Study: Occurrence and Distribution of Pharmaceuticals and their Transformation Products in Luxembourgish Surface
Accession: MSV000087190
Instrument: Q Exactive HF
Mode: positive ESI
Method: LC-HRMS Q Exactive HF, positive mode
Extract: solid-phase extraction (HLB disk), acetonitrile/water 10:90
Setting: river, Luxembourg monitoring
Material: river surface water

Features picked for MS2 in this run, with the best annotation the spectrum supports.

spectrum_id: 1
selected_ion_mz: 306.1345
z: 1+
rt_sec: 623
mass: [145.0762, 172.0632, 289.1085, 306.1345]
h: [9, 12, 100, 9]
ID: C17H16N5O+; most likely C17H15N5O as [M+H]+. No structure assigned. Class: Benzimidazoles.
Peaks:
  145.0762 C9H9N2+ (C8H7N3O lost)
  172.0632 C10H8N2O+•
  289.1085 C17H13N4O+ (NH3 lost)
  306.1345 C17H16N5O+ precursor

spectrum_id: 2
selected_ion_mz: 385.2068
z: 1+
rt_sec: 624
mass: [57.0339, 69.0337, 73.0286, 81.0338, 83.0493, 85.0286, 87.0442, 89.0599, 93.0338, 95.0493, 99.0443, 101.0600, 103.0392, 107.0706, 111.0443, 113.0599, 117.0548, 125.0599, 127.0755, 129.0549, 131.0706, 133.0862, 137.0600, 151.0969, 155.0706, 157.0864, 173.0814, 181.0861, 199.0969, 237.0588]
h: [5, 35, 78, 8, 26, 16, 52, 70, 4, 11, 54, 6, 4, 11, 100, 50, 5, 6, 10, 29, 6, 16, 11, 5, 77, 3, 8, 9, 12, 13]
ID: C16H33O10+; most likely C16H32O10 as [M+H]+. No structure assigned.
Peaks:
  57.0339 C3H5O+
  69.0337 C4H5O+
  73.0286 C3H5O2+
  81.0338 C5H5O+
  83.0493 C5H7O+
  85.0286 C4H5O2+
  87.0442 C4H7O2+
  89.0599 C4H9O2+
  93.0338 C6H5O+
  95.0493 C6H7O+
  99.0443 C5H7O2+
  101.0600 C5H9O2+
  103.0392 C4H7O3+
  107.0706 C4H11O3+
  111.0443 C6H7O2+
  113.0599 C6H9O2+
  117.0548 C5H9O3+
  125.0599 C7H9O2+
  127.0755 C7H11O2+
  129.0549 C6H9O3+
  131.0706 C6H11O3+
  133.0862 C6H13O3+
  137.0600 C8H9O2+
  151.0969 C6H15O4+
  155.0706 C8H11O3+
  173.0814 C8H13O4+
  181.0861 C10H13O3+
  199.0969 C10H15O4+ (C6H18O6 lost)

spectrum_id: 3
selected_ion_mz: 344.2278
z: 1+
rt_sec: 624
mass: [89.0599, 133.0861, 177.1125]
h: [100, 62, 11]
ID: heptaethylene glycol, OCCOCCOCCOCCOCCOCCOCCO or a close isomer (C14H30O8, [M+NH4]+).
Candidates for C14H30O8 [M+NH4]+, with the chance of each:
  0.48 heptaethylene glycol, OCCOCCOCCOCCOCCOCCOCCO
  0.52 not listed
Peaks:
  89.0599 C4H9O2+
  133.0861 C6H13O3+
  177.1125 C8H17O4+ (C6H17NO4 lost)

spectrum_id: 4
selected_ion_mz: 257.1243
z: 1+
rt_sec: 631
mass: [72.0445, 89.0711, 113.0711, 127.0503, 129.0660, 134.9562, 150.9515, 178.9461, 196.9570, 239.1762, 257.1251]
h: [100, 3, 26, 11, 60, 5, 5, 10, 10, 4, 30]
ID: The ion is C10H17N4O4+.
Peaks:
  72.0445 C3H6NO+ (C7H11N3O3 lost)
  113.0711 C5H9N2O+ (C5H8N2O3 lost)
  127.0503 C5H7N2O2+ (C5H10N2O2 lost)
  129.0660 C5H9N2O2+ (C5H8N2O2 lost)
  257.1251 C10H17N4O4+ precursor

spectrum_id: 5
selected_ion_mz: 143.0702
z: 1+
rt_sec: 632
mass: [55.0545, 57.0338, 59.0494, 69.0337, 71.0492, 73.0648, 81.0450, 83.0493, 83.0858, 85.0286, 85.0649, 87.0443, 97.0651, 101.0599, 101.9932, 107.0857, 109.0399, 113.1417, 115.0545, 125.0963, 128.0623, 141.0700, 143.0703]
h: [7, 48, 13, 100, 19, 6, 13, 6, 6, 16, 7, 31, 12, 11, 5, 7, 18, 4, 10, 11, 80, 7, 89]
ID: The ion is C7H11O3+.
Candidates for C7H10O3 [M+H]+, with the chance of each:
  0.16 Glycidyl methacrylate, C=C(C)C(=O)OCC1CO1
  0.03 4-hydroxybut-2-ynyl propanoate, CCC(=O)OCC#CCO
  0.81 not listed
Peaks:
  55.0545 C4H7+ (C3H4O3 lost)
  57.0338 C3H5O+ (C4H6O2 lost)
  59.0494 C3H7O+ (C4H4O2 lost)
  69.0337 C4H5O+ (C3H6O2 lost)
  71.0492 C4H7O+ (C3H4O2 lost)
  73.0648 C4H9O+ (C3H2O2 lost)
  83.0493 C5H7O+ (C2H4O2 lost)
  85.0286 C4H5O2+ (C3H6O lost)
  85.0649 C5H9O+ (C2H2O2 lost)
  87.0443 C4H7O2+ (C3H4O lost)
  97.0651 C6H9O+ (CH2O2 lost)
  101.0599 C5H9O2+ (C2H2O lost)
  143.0703 C7H11O3+ precursor

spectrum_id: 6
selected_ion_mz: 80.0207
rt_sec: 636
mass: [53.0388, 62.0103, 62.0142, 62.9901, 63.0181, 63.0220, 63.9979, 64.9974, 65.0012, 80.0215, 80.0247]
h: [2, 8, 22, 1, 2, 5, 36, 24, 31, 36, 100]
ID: No annotation.

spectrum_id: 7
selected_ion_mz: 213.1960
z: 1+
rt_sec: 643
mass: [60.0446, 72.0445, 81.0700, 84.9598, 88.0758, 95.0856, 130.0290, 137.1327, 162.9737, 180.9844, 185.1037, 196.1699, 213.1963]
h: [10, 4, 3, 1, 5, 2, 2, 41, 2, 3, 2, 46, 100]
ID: The ion is C12H25N2O+.
Peaks:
  60.0446 C2H6NO+ (C10H19N lost)
  72.0445 C3H6NO+ (C9H19N lost)
  81.0700 C6H9+ (C6H16N2O lost)
  88.0758 C4H10NO+ (C8H15N lost)
  137.1327 C10H17+ (C2H8N2O lost)
  196.1699 C12H22NO+ (NH3 lost)
  213.1963 C12H25N2O+ precursor

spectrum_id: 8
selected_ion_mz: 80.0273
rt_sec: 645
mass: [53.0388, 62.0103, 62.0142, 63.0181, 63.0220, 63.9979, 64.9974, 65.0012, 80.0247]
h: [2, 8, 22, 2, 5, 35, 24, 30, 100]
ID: Unassigned.

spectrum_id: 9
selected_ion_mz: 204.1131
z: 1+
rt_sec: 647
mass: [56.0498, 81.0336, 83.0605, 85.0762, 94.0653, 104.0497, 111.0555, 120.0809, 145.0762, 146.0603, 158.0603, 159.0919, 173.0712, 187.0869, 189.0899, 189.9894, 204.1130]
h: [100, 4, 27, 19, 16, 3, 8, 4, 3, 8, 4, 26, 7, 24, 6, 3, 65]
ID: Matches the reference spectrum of 4-Aminoantipyrine. Formula C11H13N3O, ion [M+H]+, structure Cc1c(N)c(=O)n(-c2ccccc2)n1C.
Peaks:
  56.0498 C3H6N+ (C8H8N2O lost)
  83.0605 C4H7N2+ (C7H7NO lost)
  85.0762 C4H9N2+ (C7H5NO lost)
  94.0653 C6H8N+ (C5H6N2O lost)
  104.0497 C7H6N+ (C4H8N2O lost)
  111.0555 C5H7N2O+ (C6H7N lost)
  145.0762 C9H9N2+ (C2H5NO lost)
  146.0603 C9H8NO+ (C2H6N2 lost)
  158.0603 C10H8NO+ (CH6N2 lost)
  159.0919 C10H11N2+ (CH3NO lost)
  173.0712 C10H9N2O+ (CH5N lost)
  187.0869 C11H11N2O+ (NH3 lost)
  204.1130 C11H14N3O+ precursor

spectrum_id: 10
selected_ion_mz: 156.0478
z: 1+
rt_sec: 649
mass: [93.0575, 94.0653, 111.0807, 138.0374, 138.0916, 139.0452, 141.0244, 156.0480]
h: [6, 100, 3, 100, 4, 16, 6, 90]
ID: C7H10NOS+; most likely C7H9NOS as [M+H]+. No structure assigned.
Candidates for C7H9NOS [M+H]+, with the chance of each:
  0.34 N-(2-methylsulfanylphenyl)hydroxylamine, CSc1ccccc1NO
  0.04 2-methylsulfinylaniline, CS(=O)c1ccccc1N
  0.62 not listed
Peaks:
  94.0653 C6H8N+ (CH2OS lost)
  138.0374 C7H8NS+ (H2O lost)
  139.0452 C7H9NS+•
  156.0480 C7H10NOS+ precursor

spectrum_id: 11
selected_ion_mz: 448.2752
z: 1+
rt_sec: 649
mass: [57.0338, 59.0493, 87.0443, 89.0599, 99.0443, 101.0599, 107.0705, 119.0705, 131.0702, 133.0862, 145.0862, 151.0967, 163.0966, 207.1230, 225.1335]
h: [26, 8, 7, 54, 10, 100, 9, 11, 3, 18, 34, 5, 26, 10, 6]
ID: C18H42NO11+; most likely C18H38O11 as [M+NH4]+. No structure assigned. Class: Organooxygen compounds.
Peaks:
  57.0338 C3H5O+
  59.0493 C3H7O+
  87.0443 C4H7O2+
  89.0599 C4H9O2+
  99.0443 C5H7O2+
  101.0599 C5H9O2+
  107.0705 C4H11O3+
  119.0705 C5H11O3+
  133.0862 C6H13O3+
  145.0862 C7H13O3+
  151.0967 C6H15O4+
  163.0966 C7H15O4+
  207.1230 C9H19O5+
  225.1335 C9H21O6+

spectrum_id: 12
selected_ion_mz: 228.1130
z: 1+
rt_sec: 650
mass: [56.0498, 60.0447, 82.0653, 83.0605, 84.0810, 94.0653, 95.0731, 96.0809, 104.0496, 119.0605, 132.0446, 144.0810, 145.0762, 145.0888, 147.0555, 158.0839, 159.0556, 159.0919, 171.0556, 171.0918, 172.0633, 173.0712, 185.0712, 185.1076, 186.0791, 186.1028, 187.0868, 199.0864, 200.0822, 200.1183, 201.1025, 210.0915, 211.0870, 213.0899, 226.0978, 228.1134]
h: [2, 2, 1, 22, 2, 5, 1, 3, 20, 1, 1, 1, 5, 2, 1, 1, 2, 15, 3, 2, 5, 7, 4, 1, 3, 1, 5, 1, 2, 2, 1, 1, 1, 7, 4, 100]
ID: The ion is C13H14N3O+.
Peaks:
  56.0498 C3H6N+ (C10H8N2O lost)
  60.0447 C2H6NO+ (C11H8N2 lost)
  83.0605 C4H7N2+ (C9H7NO lost)
  84.0810 C5H10N+ (C8H4N2O lost)
  94.0653 C6H8N+ (C7H6N2O lost)
  96.0809 C6H10N+ (C7H4N2O lost)
  104.0496 C7H6N+ (C6H8N2O lost)
  119.0605 C7H7N2+ (C6H7NO lost)
  132.0446 C8H6NO+ (C5H8N2 lost)
  144.0810 C10H10N+ (C3H4N2O lost)
  145.0762 C9H9N2+ (C4H5NO lost)
  147.0555 C8H7N2O+ (C5H7N lost)
  159.0556 C9H7N2O+ (C4H7N lost)
  159.0919 C10H11N2+ (C3H3NO lost)
  171.0556 C10H7N2O+ (C3H7N lost)
  171.0918 C11H11N2+ (C2H3NO lost)
  172.0633 C10H8N2O+•
  173.0712 C10H9N2O+ (C3H5N lost)
  185.0712 C11H9N2O+ (C2H5N lost)
  185.1076 C12H13N2+ (HNCO lost)
  186.0791 C11H10N2O+•
  186.1028 C11H12N3+ (C2H2O lost)
  187.0868 C11H11N2O+ (C2H3N lost)
  200.0822 C11H10N3O+ (C2H4 lost)
  200.1183 C12H14N3+ (CO lost)
  201.1025 C12H13N2O+ (HCN lost)
  211.0870 C13H11N2O+ (NH3 lost)
  213.0899 C12H11N3O+•
  228.1134 C13H14N3O+ precursor

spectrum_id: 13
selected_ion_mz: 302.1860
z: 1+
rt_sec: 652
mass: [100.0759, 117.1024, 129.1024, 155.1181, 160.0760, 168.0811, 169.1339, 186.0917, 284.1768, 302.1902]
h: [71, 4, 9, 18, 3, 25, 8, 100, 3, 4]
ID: C17H24N3O2+; most likely C17H23N3O2 as [M+H]+. No structure assigned.
Peaks:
  100.0759 C5H10NO+
  129.1024 C6H13N2O+ (C11H11NO lost)
  155.1181 C8H15N2O+ (C9H9NO lost)
  168.0811 C12H10N+ (C5H14N2O2 lost)
  169.1339 C9H17N2O+ (C8H7NO lost)
  186.0917 C12H12NO+ (C5H12N2O lost)
  302.1902 C17H24N3O2+ precursor

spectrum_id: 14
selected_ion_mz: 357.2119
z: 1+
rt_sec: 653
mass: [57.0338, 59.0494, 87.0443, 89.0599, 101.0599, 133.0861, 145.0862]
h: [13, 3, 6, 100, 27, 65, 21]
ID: C15H33O9+; most likely C15H32O9 as [M+H]+. No structure assigned.
Candidates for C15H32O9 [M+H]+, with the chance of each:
  0.10 1,3-bis[2-[2-(2-hydroxyethoxy)ethoxy]ethoxy]propan-2-ol, OCCOCCOCCOCC(O)COCCOCCOCCO
  0.07 OCCOCCOCCOCCOCC(O)COCCOCCO (in silico)
  0.83 not listed
Peaks:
  57.0338 C3H5O+
  87.0443 C4H7O2+
  89.0599 C4H9O2+
  101.0599 C5H9O2+
  133.0861 C6H13O3+
  145.0862 C7H13O3+

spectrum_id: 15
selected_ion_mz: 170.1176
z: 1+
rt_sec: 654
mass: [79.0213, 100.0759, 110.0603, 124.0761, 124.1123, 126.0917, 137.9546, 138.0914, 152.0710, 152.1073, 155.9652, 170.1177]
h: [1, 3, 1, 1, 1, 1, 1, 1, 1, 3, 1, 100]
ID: The ion is C9H16NO2+.
Peaks:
  100.0759 C5H10NO+ (C4H6O lost)
  110.0603 C6H8NO+ (C3H8O lost)
  124.0761 C7H10NO+ (C2H6O lost)
  124.1123 C8H14N+ (CH2O2 lost)
  126.0917 C7H12NO+ (C2H4O lost)
  138.0914 C8H12NO+ (CH4O lost)
  152.1073 C9H14NO+ (H2O lost)
  170.1177 C9H16NO2+ precursor

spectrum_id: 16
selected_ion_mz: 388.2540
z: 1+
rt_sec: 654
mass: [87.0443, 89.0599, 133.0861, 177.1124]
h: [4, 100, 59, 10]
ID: Octaethylene glycol, OCCOCCOCCOCCOCCOCCOCCOCCO or a close isomer (C16H34O9, [M+NH4]+).
Candidates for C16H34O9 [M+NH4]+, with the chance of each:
  0.46 Octaethylene glycol, OCCOCCOCCOCCOCCOCCOCCOCCO
  0.54 not listed
Peaks:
  89.0599 C4H9O2+
  133.0861 C6H13O3+
  177.1124 C8H17O4+

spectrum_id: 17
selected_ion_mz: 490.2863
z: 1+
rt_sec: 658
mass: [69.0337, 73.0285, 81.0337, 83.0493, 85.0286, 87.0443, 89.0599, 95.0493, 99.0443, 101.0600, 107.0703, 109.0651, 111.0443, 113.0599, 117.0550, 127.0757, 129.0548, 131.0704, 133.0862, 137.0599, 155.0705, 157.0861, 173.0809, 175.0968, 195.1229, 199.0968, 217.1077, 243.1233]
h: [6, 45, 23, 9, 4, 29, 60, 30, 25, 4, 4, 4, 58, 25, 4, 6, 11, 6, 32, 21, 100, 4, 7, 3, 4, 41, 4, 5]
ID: C20H44NO12+; most likely C20H40O12 as [M+NH4]+. No structure assigned.
Peaks:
  69.0337 C4H5O+
  73.0285 C3H5O2+
  81.0337 C5H5O+
  83.0493 C5H7O+
  87.0443 C4H7O2+
  89.0599 C4H9O2+
  95.0493 C6H7O+
  99.0443 C5H7O2+
  107.0703 C4H11O3+
  111.0443 C6H7O2+
  113.0599 C6H9O2+
  117.0550 C5H9O3+
  127.0757 C7H11O2+
  129.0548 C6H9O3+
  131.0704 C6H11O3+
  133.0862 C6H13O3+
  137.0599 C8H9O2+
  155.0705 C8H11O3+
  173.0809 C8H13O4+
  199.0968 C10H15O4+
  243.1233 C12H19O5+

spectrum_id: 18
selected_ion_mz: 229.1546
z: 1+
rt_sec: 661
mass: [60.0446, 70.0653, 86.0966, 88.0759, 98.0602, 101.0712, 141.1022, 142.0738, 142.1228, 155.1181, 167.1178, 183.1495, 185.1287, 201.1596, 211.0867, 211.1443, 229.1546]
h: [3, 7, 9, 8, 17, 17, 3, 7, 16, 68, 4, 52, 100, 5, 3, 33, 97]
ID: Ion formula probably C11H21N2O3+. Another ion of the same compound would help confirm this.
Peaks:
  70.0653 C4H8N+ (C7H13NO3 lost)
  86.0966 C5H12N+ (C6H9NO3 lost)
  88.0759 C4H10NO+ (C7H11NO2 lost)
  98.0602 C5H8NO+ (C6H13NO2 lost)
  101.0712 C4H9N2O+ (C7H12O2 lost)
  142.1228 C8H16NO+ (C3H5NO2 lost)
  155.1181 C8H15N2O+ (C3H6O2 lost)
  167.1178 C9H15N2O+ (C2H6O2 lost)
  183.1495 C10H19N2O+ (CH2O2 lost)
  185.1287 C9H17N2O2+ (C2H4O lost)
  201.1596 C10H21N2O2+ (CO lost)
  211.1443 C11H19N2O2+ (H2O lost)
  229.1546 C11H21N2O3+ precursor
